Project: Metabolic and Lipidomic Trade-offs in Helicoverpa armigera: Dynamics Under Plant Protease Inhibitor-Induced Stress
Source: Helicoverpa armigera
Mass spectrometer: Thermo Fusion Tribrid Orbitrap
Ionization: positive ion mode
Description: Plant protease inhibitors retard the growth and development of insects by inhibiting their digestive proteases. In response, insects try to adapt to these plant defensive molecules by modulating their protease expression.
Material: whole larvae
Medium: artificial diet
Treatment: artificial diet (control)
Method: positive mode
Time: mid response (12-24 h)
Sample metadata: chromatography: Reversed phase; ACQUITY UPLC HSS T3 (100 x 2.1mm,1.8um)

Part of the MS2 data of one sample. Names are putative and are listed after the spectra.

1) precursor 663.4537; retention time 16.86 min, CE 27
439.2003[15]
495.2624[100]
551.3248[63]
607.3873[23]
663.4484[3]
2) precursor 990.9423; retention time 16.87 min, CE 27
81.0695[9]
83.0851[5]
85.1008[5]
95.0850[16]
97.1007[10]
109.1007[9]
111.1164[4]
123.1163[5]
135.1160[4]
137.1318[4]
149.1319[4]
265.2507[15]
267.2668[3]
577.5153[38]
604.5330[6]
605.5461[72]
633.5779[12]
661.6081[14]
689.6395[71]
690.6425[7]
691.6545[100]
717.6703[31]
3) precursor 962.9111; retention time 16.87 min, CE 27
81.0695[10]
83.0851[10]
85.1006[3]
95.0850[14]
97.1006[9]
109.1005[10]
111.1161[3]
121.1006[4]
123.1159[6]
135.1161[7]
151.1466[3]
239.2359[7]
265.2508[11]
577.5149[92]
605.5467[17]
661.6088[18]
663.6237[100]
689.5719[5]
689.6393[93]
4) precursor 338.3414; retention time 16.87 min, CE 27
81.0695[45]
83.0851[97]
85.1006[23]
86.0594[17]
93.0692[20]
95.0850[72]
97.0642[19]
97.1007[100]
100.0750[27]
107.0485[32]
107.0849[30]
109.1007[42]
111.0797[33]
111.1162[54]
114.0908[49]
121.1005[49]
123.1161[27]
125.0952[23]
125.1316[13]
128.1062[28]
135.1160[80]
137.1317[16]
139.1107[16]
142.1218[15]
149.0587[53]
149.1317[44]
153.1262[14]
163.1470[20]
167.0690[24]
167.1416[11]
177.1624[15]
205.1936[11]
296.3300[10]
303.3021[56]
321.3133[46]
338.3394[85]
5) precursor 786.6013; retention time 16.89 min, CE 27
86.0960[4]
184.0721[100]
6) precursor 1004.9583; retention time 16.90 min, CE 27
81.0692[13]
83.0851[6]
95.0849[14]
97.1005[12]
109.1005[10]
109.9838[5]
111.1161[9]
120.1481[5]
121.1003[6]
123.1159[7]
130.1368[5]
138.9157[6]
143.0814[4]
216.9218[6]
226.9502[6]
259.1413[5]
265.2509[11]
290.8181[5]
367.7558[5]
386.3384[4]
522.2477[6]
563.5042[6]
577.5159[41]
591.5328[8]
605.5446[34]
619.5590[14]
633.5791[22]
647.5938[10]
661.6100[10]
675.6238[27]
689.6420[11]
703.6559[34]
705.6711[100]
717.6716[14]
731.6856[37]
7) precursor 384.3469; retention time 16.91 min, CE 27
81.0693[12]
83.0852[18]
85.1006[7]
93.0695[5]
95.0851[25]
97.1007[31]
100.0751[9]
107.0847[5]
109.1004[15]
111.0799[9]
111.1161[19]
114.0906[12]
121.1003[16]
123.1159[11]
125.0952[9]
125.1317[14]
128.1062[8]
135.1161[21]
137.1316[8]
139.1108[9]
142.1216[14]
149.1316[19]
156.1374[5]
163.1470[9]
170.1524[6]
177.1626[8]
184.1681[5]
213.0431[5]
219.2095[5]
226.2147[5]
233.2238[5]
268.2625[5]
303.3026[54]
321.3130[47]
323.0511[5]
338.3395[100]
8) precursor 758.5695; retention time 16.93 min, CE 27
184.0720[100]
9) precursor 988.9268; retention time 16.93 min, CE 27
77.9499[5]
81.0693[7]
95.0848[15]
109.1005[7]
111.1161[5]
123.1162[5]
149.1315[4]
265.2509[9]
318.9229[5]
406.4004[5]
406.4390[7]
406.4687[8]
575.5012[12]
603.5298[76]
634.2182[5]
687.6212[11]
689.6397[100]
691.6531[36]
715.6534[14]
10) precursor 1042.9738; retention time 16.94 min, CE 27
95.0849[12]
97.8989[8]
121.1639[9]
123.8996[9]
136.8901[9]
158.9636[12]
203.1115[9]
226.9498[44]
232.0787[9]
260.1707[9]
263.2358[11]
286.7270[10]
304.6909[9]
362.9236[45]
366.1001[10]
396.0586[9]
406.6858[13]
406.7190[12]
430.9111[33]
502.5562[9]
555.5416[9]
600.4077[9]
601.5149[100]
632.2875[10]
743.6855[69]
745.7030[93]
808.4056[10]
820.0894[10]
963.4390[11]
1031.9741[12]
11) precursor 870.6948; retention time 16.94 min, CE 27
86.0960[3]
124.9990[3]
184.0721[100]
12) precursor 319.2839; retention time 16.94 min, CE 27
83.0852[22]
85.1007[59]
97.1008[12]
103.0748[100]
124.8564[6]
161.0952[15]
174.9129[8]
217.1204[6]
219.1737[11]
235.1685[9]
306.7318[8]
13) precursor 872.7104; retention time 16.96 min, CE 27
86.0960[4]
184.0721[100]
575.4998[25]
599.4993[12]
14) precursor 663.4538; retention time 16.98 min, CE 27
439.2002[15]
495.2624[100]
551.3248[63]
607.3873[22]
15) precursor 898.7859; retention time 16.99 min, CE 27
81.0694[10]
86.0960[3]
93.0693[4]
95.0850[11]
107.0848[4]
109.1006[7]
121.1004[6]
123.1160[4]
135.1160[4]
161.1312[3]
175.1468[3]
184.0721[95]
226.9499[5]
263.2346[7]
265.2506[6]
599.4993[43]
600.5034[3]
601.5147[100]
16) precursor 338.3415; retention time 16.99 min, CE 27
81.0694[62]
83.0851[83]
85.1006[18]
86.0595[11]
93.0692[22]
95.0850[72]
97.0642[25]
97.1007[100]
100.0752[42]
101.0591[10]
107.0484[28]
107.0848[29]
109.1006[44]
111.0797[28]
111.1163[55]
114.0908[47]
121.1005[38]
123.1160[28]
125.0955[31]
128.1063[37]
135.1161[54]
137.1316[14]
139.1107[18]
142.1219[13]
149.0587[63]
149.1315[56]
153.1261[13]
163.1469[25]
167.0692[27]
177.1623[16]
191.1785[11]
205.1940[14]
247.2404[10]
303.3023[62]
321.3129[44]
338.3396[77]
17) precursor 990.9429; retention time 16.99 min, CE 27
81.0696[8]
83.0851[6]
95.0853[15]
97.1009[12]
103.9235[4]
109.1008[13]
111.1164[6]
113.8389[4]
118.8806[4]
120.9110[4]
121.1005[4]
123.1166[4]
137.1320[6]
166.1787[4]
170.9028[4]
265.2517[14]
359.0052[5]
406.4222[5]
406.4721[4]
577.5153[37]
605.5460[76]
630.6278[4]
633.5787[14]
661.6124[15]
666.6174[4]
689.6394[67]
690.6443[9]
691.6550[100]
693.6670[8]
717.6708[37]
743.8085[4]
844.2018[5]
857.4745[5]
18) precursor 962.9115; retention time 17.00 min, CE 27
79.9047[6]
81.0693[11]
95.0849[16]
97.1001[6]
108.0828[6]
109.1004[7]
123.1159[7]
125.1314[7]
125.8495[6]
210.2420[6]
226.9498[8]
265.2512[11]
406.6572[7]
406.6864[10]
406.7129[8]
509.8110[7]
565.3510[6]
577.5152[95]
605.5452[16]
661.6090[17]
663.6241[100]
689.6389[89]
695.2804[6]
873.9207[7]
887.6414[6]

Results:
1 (663.4537): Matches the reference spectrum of Tris(2,4-di-tert-butylphenyl)phosphate. Formula C42H63O4P, ion [M+H]+, structure CC(C)(C)c1ccc(OP(=O)(Oc2ccc(C(C)(C)C)cc2C(C)(C)C)Oc2ccc(C(C)(C)C)cc2C(C)(C)C)c(C(C)(C)C)c1.
Peak assignments: m/z 439.2003 C26H32O4P+; m/z 495.2624 C30H40O4P+; m/z 551.3248 C34H48O4P+; m/z 607.3873 C38H56O4P+ (loss of C4H8); m/z 663.4484 C42H64O4P+ precursor
2 (990.9423): triacylglycerol; TG 60:1; C63H120O6; [M+NH4]+. Only the total of carbons and double bonds is known.
Peak assignments: m/z 81.0695 C6H9+; m/z 83.0851 C6H11+; m/z 85.1008 C6H13+; m/z 95.0850 C7H11+; m/z 97.1007 C7H13+; m/z 109.1007 C8H13+; m/z 123.1163 C9H15+; m/z 135.1160 C10H15+; m/z 265.2507 C18H33O+; m/z 577.5153 C37H69O4+; m/z 605.5461 C39H73O4+; m/z 633.5779 C41H77O4+; m/z 661.6081 C43H81O4+; m/z 689.6395 C45H85O4+; m/z 691.6545 C45H87O4+; m/z 717.6703 C47H89O4+
3 (962.9111): triacylglycerol; TG 58:1; C61H116O6; [M+NH4]+. Only the total of carbons and double bonds is known.
Peak assignments: m/z 81.0695 C6H9+; m/z 83.0851 C6H11+; m/z 95.0850 C7H11+; m/z 97.1006 C7H13+; m/z 109.1005 C8H13+; m/z 121.1006 C9H13+; m/z 123.1159 C9H15+; m/z 135.1161 C10H15+; m/z 239.2359 C16H31O+; m/z 265.2508 C18H33O+; m/z 577.5149 C37H69O4+; m/z 605.5467 C39H73O4+; m/z 661.6088 C43H81O4+; m/z 663.6237 C43H83O4+; m/z 689.6393 C45H85O4+
4 (338.3414): The ion is C22H44NO+. Possibly formed in the source.
Peak assignments: m/z 81.0695 C6H9+; m/z 83.0851 C6H11+; m/z 85.1006 C6H13+; m/z 86.0594 C4H8NO+; m/z 93.0692 C7H9+; m/z 95.0850 C7H11+; m/z 97.0642 C6H9O+; m/z 97.1007 C7H13+; m/z 100.0750 C5H10NO+; m/z 107.0849 C8H11+; m/z 109.1007 C8H13+; m/z 111.0797 C7H11O+; m/z 111.1162 C8H15+; m/z 114.0908 C6H12NO+; m/z 121.1005 C9H13+; m/z 123.1161 C9H15+; m/z 125.0952 C8H13O+; m/z 125.1316 C9H17+; m/z 128.1062 C7H14NO+; m/z 135.1160 C10H15+; m/z 137.1317 C10H17+; m/z 139.1107 C9H15O+; m/z 142.1218 C8H16NO+; m/z 149.1317 C11H17+; m/z 153.1262 C10H17O+; m/z 163.1470 C12H19+; m/z 167.1416 C11H19O+; m/z 177.1624 C13H21+; m/z 296.3300 C20H42N+ (loss of C2H2O); m/z 303.3021 C22H39+ (loss of H2O + NH3); m/z 321.3133 C22H41O+ (loss of NH3); m/z 338.3394 C22H44NO+ precursor
5 (786.6013): Fragments are those of a phosphatidylcholine. Mass fits PC 36:2, C44H84NO8P, as [M+H]+. Sum composition; the individual chains are not resolved.
Peak assignments: m/z 184.0721 C5H15NO4P+
6 (1004.9583): Lipid: TG 61:1 (C64H122O6, [M+NH4]+).
Peak assignments: m/z 81.0692 C6H9+; m/z 83.0851 C6H11+; m/z 95.0849 C7H11+; m/z 97.1005 C7H13+; m/z 109.1005 C8H13+; m/z 111.1161 C8H15+; m/z 121.1003 C9H13+; m/z 123.1159 C9H15+; m/z 265.2509 C18H33O+; m/z 386.3384 C26H44NO+; m/z 577.5159 C37H69O4+; m/z 591.5328 C38H71O4+; m/z 633.5791 C41H77O4+; m/z 647.5938 C42H79O4+; m/z 661.6100 C43H81O4+; m/z 675.6238 C44H83O4+; m/z 689.6420 C45H85O4+; m/z 703.6559 C46H87O4+; m/z 705.6711 C46H89O4+; m/z 717.6716 C47H89O4+; m/z 731.6856 C48H91O4+
7 (384.3469): Ion C23H46NO3+, likely [M+H]+ of C23H45NO3; structure open.
Peak assignments: m/z 81.0693 C6H9+; m/z 83.0852 C6H11+; m/z 85.1006 C6H13+; m/z 93.0695 C7H9+; m/z 95.0851 C7H11+; m/z 97.1007 C7H13+; m/z 100.0751 C5H10NO+; m/z 107.0847 C8H11+; m/z 109.1004 C8H13+; m/z 111.0799 C7H11O+; m/z 111.1161 C8H15+; m/z 114.0906 C6H12NO+; m/z 121.1003 C9H13+; m/z 123.1159 C9H15+; m/z 125.0952 C8H13O+; m/z 125.1317 C9H17+; m/z 128.1062 C7H14NO+; m/z 135.1161 C10H15+; m/z 137.1316 C10H17+; m/z 139.1108 C9H15O+; m/z 142.1216 C8H16NO+; m/z 149.1316 C11H17+; m/z 156.1374 C9H18NO+; m/z 163.1470 C12H19+; m/z 170.1524 C10H20NO+; m/z 177.1626 C13H21+; m/z 184.1681 C11H22NO+; m/z 226.2147 C14H28NO+; m/z 268.2625 C17H34NO+; m/z 303.3026 C22H39+ (loss of CH7NO3); m/z 321.3130 C22H41O+ (loss of CH5NO2); m/z 338.3395 C22H44NO+ (loss of CH2O2)
8 (758.5695): PC 34:2, C42H80NO8P, [M+H]+; phosphatidylcholine by its class-specific fragments.
Peak assignments: m/z 184.0720 C5H15NO4P+
9 (988.9268): triacylglycerol; TG 60:2; C63H118O6; [M+NH4]+. Only the total of carbons and double bonds is known.
Peak assignments: m/z 81.0693 C6H9+; m/z 95.0848 C7H11+; m/z 109.1005 C8H13+; m/z 111.1161 C8H15+; m/z 123.1162 C9H15+; m/z 149.1315 C11H17+; m/z 265.2509 C18H33O+; m/z 406.4390 C28H56N+; m/z 575.5012 C37H67O4+; m/z 603.5298 C39H71O4+; m/z 689.6397 C45H85O4+; m/z 715.6534 C47H87O4+
10 (1042.9738): Ion formula probably C67H128NO6+.
Peak assignments: m/z 95.0849 C7H11+; m/z 263.2358 C18H31O+; m/z 601.5149 C39H69O4+; m/z 743.6855 C49H91O4+; m/z 745.7030 C49H93O4+
11 (870.6948): Level 3: PC 42:2 | C50H96NO8P | [M+H]+.
Peak assignments: m/z 184.0721 C5H15NO4P+
12 (319.2839): Ion C18H39O4+, likely [M+H]+ of C18H38O4; structure open. Likely class: Organooxygen compounds.
Ranked candidates for C18H38O4 [M+H]+: 1-[2-[2-(2-methoxyethoxy)ethoxy]ethoxy]undecane, CCCCCCCCCCCOCCOCCOCCOC 0.11; something else 0.89
Peak assignments: m/z 83.0852 C6H11+; m/z 85.1007 C6H13+; m/z 97.1008 C7H13+; m/z 103.0748 C5H11O2+
13 (872.7104): [M+H]+ of PC 42:1, C50H98NO8P (rule-based lipid annotation). Only the total of carbons and double bonds is known.
Peak assignments: m/z 184.0721 C5H15NO4P+; m/z 575.4998 C37H67O4+
14 (663.4538): Putatively Tris(2,4-di-tert-butylphenyl)phosphate (C42H63O4P, [M+H]+): c1cc(OP(=O)(Oc2ccc(C(C)(C)C)cc2C(C)(C)C)Oc2ccc(C(C)(C)C)cc2C(C)(C)C)c(C(C)(C)C)cc1C(C)(C)C.
Peak assignments: m/z 439.2002 C26H32O4P+; m/z 495.2624 C30H40O4P+; m/z 551.3248 C34H48O4P+; m/z 607.3873 C38H56O4P+ (loss of C4H8)
15 (898.7859): Lipid: TG 54:5 (C57H100O6, [M+NH4]+).
Peak assignments: m/z 81.0694 C6H9+; m/z 93.0693 C7H9+; m/z 95.0850 C7H11+; m/z 109.1006 C8H13+; m/z 121.1004 C9H13+; m/z 135.1160 C10H15+; m/z 263.2346 C18H31O+; m/z 265.2506 C18H33O+; m/z 599.4993 C39H67O4+; m/z 601.5147 C39H69O4+
16 (338.3415): The ion is C22H44NO+.
Peak assignments: m/z 81.0694 C6H9+; m/z 83.0851 C6H11+; m/z 85.1006 C6H13+; m/z 86.0595 C4H8NO+; m/z 93.0692 C7H9+; m/z 95.0850 C7H11+; m/z 97.0642 C6H9O+; m/z 97.1007 C7H13+; m/z 100.0752 C5H10NO+; m/z 107.0848 C8H11+; m/z 109.1006 C8H13+; m/z 111.0797 C7H11O+; m/z 111.1163 C8H15+; m/z 114.0908 C6H12NO+; m/z 121.1005 C9H13+; m/z 123.1160 C9H15+; m/z 125.0955 C8H13O+; m/z 128.1063 C7H14NO+; m/z 135.1161 C10H15+; m/z 137.1316 C10H17+; m/z 139.1107 C9H15O+; m/z 142.1219 C8H16NO+; m/z 149.1315 C11H17+; m/z 153.1261 C10H17O+; m/z 163.1469 C12H19+; m/z 177.1623 C13H21+; m/z 303.3023 C22H39+ (loss of H2O + NH3); m/z 321.3129 C22H41O+ (loss of NH3); m/z 338.3396 C22H44NO+ precursor
17 (990.9429): triacylglycerol; TG 60:1; C63H120O6; [M+NH4]+.
Peak assignments: m/z 81.0696 C6H9+; m/z 83.0851 C6H11+; m/z 95.0853 C7H11+; m/z 97.1009 C7H13+; m/z 109.1008 C8H13+; m/z 111.1164 C8H15+; m/z 121.1005 C9H13+; m/z 123.1166 C9H15+; m/z 137.1320 C10H17+; m/z 265.2517 C18H33O+; m/z 577.5153 C37H69O4+; m/z 605.5460 C39H73O4+; m/z 633.5787 C41H77O4+; m/z 689.6394 C45H85O4+; m/z 691.6550 C45H87O4+; m/z 717.6708 C47H89O4+
18 (962.9115): [M+NH4]+ of TG 58:1, C61H116O6 (rule-based lipid annotation).
Peak assignments: m/z 81.0693 C6H9+; m/z 95.0849 C7H11+; m/z 97.1001 C7H13+; m/z 109.1004 C8H13+; m/z 123.1159 C9H15+; m/z 125.1314 C9H17+; m/z 265.2512 C18H33O+; m/z 577.5152 C37H69O4+; m/z 605.5452 C39H73O4+; m/z 661.6090 C43H81O4+; m/z 663.6241 C43H83O4+; m/z 689.6389 C45H85O4+
